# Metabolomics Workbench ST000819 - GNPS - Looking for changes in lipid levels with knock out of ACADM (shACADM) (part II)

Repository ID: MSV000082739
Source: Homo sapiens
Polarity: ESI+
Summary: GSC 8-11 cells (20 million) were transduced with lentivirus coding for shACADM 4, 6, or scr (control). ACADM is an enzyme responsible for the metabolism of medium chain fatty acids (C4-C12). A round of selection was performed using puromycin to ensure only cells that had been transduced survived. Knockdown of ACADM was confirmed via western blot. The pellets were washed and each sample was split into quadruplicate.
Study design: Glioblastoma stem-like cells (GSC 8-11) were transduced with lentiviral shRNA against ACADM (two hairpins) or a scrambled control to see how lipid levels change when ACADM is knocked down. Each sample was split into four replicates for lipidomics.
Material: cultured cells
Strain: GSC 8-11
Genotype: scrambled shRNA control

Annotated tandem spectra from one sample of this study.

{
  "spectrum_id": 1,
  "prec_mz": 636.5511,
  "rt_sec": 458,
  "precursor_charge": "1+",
  "peakList": [[263.2361, 3], [289.2529, 2], [311.2577, 2], [313.2725, 10, "C19H37O3+"], [337.2732, 35, "C21H37O3+"], [339.2887, 47, "C21H39O3+"], [363.2901, 9, "C23H39O3+"], [365.3037, 3], [601.5154, 95, "C39H69O4+"], [619.5269, 28, "C39H71O5+"], [636.5530, 100, "C39H74NO5+ precursor"]]
}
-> Fragments are those of a diacylglycerol. Mass fits DG 18:1_18:2, C39H70O5, as [M+NH4]+. Double-bond positions are not determined.

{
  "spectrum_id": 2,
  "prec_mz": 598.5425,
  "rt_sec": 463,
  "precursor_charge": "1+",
  "peakList": [[239.2392, 4], [299.2617, 9], [311.2595, 4], [313.2744, 30, "C19H37O3+"], [325.2728, 18, "C20H37O3+"], [327.2921, 15], [339.2853, 4], [563.5026, 100, "C36H67O4+"], [581.5088, 10, "C36H69O5+"]]
}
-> Ion C36H72NO5+, likely [M+NH4]+ of C36H68O5; structure open. Likely class: Glycerolipids. Estimated probability 1.00.

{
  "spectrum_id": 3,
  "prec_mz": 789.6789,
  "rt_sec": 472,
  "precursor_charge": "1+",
  "peakList": [[184.0723, 18, "C5H15NO4P+"], [185.0733, 1], [195.0664, 1], [617.5167, 2], [746.5793, 1], [787.1721, 1], [789.6686, 100]]
}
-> SM 40:0;O2, C45H93N2O6P, [M+H]+; sphingomyelin by its class-specific fragments.

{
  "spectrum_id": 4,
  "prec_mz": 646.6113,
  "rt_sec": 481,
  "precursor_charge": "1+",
  "peakList": [[252.2676, 3], [262.2518, 11, "C18H32N+"], [264.2678, 34, "C18H34N+"], [282.2787, 6, "C18H36NO+"], [598.5892, 3], [610.5891, 13, "C42H76NO+"], [628.5988, 100, "C42H78NO2+"], [629.5485, 4], [646.6084, 32, "C42H80NO3+ precursor"]]
}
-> [M+H]+ of Cer 42:3;O2, C42H79NO3 (rule-based lipid annotation). Sum composition; the individual chains are not resolved.

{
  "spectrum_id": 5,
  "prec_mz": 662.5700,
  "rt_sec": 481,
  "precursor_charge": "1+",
  "peakList": [[203.1791, 6, "C15H23+"], [269.2240, 9, "C20H29+"], [287.2365, 18, "C20H31O+"], [341.3044, 96, "C21H41O3+"], [361.2727, 19, "C23H37O3+"], [627.5306, 37, "C41H71O4+"], [645.5427, 45, "C41H73O5+"], [662.5684, 100, "C41H76NO5+ precursor"]]
}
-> DG 18:0_20:4, C41H72O5, [M+NH4]+; diacylglycerol by its class-specific fragments. Chain lengths come from the fragments; sn-positions and double-bond positions are open.
